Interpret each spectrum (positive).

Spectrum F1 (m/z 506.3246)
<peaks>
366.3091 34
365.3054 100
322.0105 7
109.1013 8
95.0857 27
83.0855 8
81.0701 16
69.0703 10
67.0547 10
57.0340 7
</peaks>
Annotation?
Fragments are those of a lysophosphatidylethanolamine. Mass fits LPE 20:2, C25H48NO7P, as [M+H]+. RT 5.3 min.
Fragment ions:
365.3054 C23H41O3+
109.1013 C8H13+
95.0857 C7H11+
83.0855 C6H11+
81.0701 C6H9+
69.0703 C5H9+
67.0547 C5H7+
57.0340 C3H5O+

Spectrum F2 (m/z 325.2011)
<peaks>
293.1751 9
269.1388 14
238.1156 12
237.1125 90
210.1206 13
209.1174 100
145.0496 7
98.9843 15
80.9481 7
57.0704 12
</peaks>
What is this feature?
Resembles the [M+Na]+ spectrum of pranolium (CC(C)[N+](C)(C)CC(O)COc1cccc2ccccc12, m/z 311.1856); the precursor differs by +CH2. 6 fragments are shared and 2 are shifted. Ion formula C19H28NNaO2+. Treat the relationship as a lead only. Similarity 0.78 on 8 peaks. RT 5.1 min.
Fragment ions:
269.1388 C15H20NNaO2+•
237.1125 C14H16NNaO+•
209.1174 C13H16NNa+•
57.0704 C4H9+

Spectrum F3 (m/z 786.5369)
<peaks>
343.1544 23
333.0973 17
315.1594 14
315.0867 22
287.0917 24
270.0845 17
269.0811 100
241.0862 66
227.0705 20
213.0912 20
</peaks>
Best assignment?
No confident match or formula. RT 7.4 min.

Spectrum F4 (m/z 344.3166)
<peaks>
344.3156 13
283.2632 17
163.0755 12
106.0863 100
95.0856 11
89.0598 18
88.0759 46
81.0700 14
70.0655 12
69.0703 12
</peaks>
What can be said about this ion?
Ion C20H42NO3+, likely [M+H]+ of C20H41NO3; structure open. Likely class: Fatty Acyls. RT 5.8 min.
Candidates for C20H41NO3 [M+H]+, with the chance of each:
N,N-bis(2-hydroxyethyl)hexadecanamide, CCCCCCCCCCCCCCCC(=O)N(CCO)CCO 45%
other 55%
Fragment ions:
344.3156 precursor
283.2632 C18H35O2+
106.0863 C4H12NO2+
95.0856 C7H11+
88.0759 C4H10NO+
81.0700 C6H9+
70.0655 C4H8N+
69.0703 C5H9+

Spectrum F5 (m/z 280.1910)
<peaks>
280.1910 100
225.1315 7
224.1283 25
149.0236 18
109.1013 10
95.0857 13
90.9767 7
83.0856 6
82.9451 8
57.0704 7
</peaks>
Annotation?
Ion formula C16H26NO3+; adduct and structure open. RT 5.2 min.
Fragment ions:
280.1910 precursor
224.1283 C12H18NO3+
149.0236 C8H5O3+
109.1013 C8H13+
95.0857 C7H11+
83.0856 C6H11+
57.0704 C4H9+

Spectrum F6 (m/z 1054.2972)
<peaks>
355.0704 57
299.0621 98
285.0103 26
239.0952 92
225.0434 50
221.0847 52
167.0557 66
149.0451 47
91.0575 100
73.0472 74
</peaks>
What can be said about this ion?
No confident match or formula. RT 7.4 min.

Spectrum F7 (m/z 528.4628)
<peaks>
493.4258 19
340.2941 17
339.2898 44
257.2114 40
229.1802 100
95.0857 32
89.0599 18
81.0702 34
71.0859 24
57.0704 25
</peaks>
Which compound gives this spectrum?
diacylglycerol; DG 28:1; C31H58O5; [M+NH4]+. Sum composition; the individual chains are not resolved. RT 6.5 min.
Fragment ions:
493.4258 C31H57O4+
339.2898 C21H39O3+
257.2114 C15H29O3+
229.1802 C13H25O3+
95.0857 C7H11+
81.0702 C6H9+
71.0859 C5H11+
57.0704 C4H9+

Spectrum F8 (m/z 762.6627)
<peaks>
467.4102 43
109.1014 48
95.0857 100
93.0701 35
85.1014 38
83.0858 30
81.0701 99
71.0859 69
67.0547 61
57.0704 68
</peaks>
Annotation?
triacylglycerol; TG 44:3; C47H84O6; [M+NH4]+. Only the total of carbons and double bonds is known. RT 7.5 min.
Fragment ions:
467.4102 C29H55O4+
109.1014 C8H13+
95.0857 C7H11+
93.0701 C7H9+
85.1014 C6H13+
83.0858 C6H11+
81.0701 C6H9+
71.0859 C5H11+
67.0547 C5H7+
57.0704 C4H9+

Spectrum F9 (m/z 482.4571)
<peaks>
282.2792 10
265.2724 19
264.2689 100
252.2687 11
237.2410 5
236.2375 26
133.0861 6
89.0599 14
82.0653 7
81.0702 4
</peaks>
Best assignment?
Lipid: Cer 18:1;O2/12:0 (C30H59NO3, [M+H]+). Double-bond positions are not determined. RT 7.6 min.
Fragment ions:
282.2792 C18H36NO+
264.2689 C18H34N+
252.2687 C17H34N+
236.2375 C16H30N+
82.0653 C5H8N+
81.0702 C6H9+

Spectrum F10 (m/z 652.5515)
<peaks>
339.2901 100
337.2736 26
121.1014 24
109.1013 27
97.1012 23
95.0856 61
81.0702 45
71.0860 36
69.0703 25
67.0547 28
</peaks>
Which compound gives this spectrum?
Ion formula C39H74NO6+; adduct and structure open. Likely class: Glycerolipids. RT 6.9 min.
Fragment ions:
339.2901 C21H39O3+
337.2736 C21H37O3+
121.1014 C9H13+
109.1013 C8H13+
97.1012 C7H13+
95.0856 C7H11+
81.0702 C6H9+
71.0860 C5H11+
69.0703 C5H9+
67.0547 C5H7+

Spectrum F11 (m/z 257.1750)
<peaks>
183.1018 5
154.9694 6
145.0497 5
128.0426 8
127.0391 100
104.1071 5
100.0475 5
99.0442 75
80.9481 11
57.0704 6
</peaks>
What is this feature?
Ion C14H25O4+, likely [M+H]+ of C14H24O4; structure open. RT 5.6 min.
Fragment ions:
183.1018 C10H15O3+
145.0497 C6H9O4+
127.0391 C6H7O3+
99.0442 C5H7O2+
57.0704 C4H9+

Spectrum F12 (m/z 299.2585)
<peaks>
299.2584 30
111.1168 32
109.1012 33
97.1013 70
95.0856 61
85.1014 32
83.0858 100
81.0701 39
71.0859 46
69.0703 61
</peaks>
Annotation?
Ion formula C18H35O3+; adduct and structure open. RT 5.8 min.
Fragment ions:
299.2584 precursor
111.1168 C8H15+
109.1012 C8H13+
97.1013 C7H13+
95.0856 C7H11+
85.1014 C6H13+
83.0858 C6H11+
81.0701 C6H9+
71.0859 C5H11+
69.0703 C5H9+

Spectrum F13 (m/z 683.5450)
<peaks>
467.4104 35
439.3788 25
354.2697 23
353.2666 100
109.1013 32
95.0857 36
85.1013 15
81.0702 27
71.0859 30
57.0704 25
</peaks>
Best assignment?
Ion formula C38H76NaO8+; adduct and structure open. RT 6.3 min.
Fragment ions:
467.4104 C29H55O4+
439.3788 C27H51O4+
353.2666 C19H38NaO4+
109.1013 C8H13+
95.0857 C7H11+
85.1013 C6H13+
81.0702 C6H9+
71.0859 C5H11+
57.0704 C4H9+

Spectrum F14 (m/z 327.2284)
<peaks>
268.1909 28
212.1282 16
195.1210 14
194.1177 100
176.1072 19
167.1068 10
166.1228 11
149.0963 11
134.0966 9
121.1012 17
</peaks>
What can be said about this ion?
Ion C17H31N2O4+, likely [M+NH4]+ of C17H27NO4; structure open. RT 5.1 min.
Fragment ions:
268.1909 C15H26NO3+
212.1282 C11H18NO3+
194.1177 C11H16NO2+
176.1072 C11H14NO+
167.1068 C10H15O2+
166.1228 C10H16NO+
149.0963 C10H13O+
134.0966 C9H12N+
121.1012 C9H13+

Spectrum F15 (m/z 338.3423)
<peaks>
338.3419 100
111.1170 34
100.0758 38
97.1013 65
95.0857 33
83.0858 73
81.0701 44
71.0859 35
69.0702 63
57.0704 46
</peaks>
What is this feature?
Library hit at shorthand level: FA 22:1 amide | C22H43NO | [M+H]+. The chain is known only by its carbons and double bonds. Compound class: fatty acid amide. RT 7.3 min.
Fragment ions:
338.3419 precursor
111.1170 C8H15+
100.0758 C5H10NO+
97.1013 C7H13+
95.0857 C7H11+
83.0858 C6H11+
81.0701 C6H9+
71.0859 C5H11+
69.0702 C5H9+
57.0704 C4H9+

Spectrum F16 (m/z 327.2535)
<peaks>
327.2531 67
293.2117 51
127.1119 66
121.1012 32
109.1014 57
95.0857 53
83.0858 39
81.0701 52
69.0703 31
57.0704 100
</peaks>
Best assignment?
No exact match. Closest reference: MG 16:1 ([M+H-H2O]+ 311.2581), shifted by +15.9949 (+O). (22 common, 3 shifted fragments) Ion formula C19H35O4+. The link is tentative. RT 4.9 min.
Fragment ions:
327.2531 precursor
293.2117 C18H29O3+
127.1119 C8H15O+
121.1012 C9H13+
109.1014 C8H13+
95.0857 C7H11+
83.0858 C6H11+
81.0701 C6H9+
69.0703 C5H9+
57.0704 C4H9+

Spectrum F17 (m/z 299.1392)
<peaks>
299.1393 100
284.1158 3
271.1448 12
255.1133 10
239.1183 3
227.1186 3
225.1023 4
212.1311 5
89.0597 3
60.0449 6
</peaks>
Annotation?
Ion formula C17H19N2O3+; adduct and structure open. RT 7.2 min.
Fragment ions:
299.1393 precursor
284.1158 C16H16N2O3+•
271.1448 C16H19N2O2+
255.1133 C15H15N2O2+
239.1183 C15H15N2O+
227.1186 C14H15N2O+
225.1023 C14H13N2O+
212.1311 C14H16N2+•
60.0449 C2H6NO+

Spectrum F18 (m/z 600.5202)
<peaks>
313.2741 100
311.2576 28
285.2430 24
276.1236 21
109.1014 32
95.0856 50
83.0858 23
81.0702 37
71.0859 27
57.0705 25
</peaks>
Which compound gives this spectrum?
Ion formula C35H70NO6+; adduct and structure open. Likely class: Glycerolipids. RT 6.9 min.
Fragment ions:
313.2741 C19H37O3+
311.2576 C19H35O3+
285.2430 C17H33O3+
109.1014 C8H13+
95.0856 C7H11+
83.0858 C6H11+
81.0702 C6H9+
71.0859 C5H11+
57.0705 C4H9+

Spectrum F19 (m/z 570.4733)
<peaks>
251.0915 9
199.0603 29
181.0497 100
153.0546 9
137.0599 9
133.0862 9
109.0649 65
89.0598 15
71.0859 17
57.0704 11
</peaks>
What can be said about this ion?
Ion C33H64NO6+, likely [M+NH4]+ of C33H60O6; structure open. RT 7.1 min.
Candidates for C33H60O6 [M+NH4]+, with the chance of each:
tris(2-ethylhexyl) cyclohexane-1,2,4-tricarboxylate, CCCCC(CC)COC(=O)C1CCC(C(=O)OCC(CC)CCCC)C(C(=O)OCC(CC)CCCC)C1 19%
tris(2-ethylhexyl) cyclohexane-1,2,3-tricarboxylate, CCCCC(CC)COC(=O)C1CCCC(C(=O)OCC(CC)CCCC)C1C(=O)OCC(CC)CCCC 5%
tris(2-ethylhexyl) cyclohexane-1,3,5-tricarboxylate, CCCCC(CC)COC(=O)C1CC(C(=O)OCC(CC)CCCC)CC(C(=O)OCC(CC)CCCC)C1 5%
tris(6-methylheptyl) cyclohexane-1,2,4-tricarboxylate, CC(C)CCCCCOC(=O)C1CCC(C(=O)OCCCCCC(C)C)C(C(=O)OCCCCCC(C)C)C1 4%
trioctyl cyclohexane-1,2,4-tricarboxylate, CCCCCCCCOC(=O)C1CCC(C(=O)OCCCCCCCC)C(C(=O)OCCCCCCCC)C1 4%
other 63%
Fragment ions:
199.0603 C9H11O5+
181.0497 C9H9O4+
153.0546 C8H9O3+
137.0599 C8H9O2+
109.0649 C7H9O+
71.0859 C5H11+
57.0704 C4H9+

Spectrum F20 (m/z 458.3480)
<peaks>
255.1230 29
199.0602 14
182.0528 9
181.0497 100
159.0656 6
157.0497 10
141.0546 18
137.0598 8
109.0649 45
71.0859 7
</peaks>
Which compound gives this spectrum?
Ion formula C25H48NO6+; adduct and structure open. RT 7.1 min.
Fragment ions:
199.0602 C9H11O5+
181.0497 C9H9O4+
159.0656 C7H11O4+
157.0497 C7H9O4+
141.0546 C7H9O3+
137.0598 C8H9O2+
109.0649 C7H9O+
71.0859 C5H11+

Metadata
Sample origin: Homo sapiens
Mass spectrometer: Q Exactive
Material: human milk
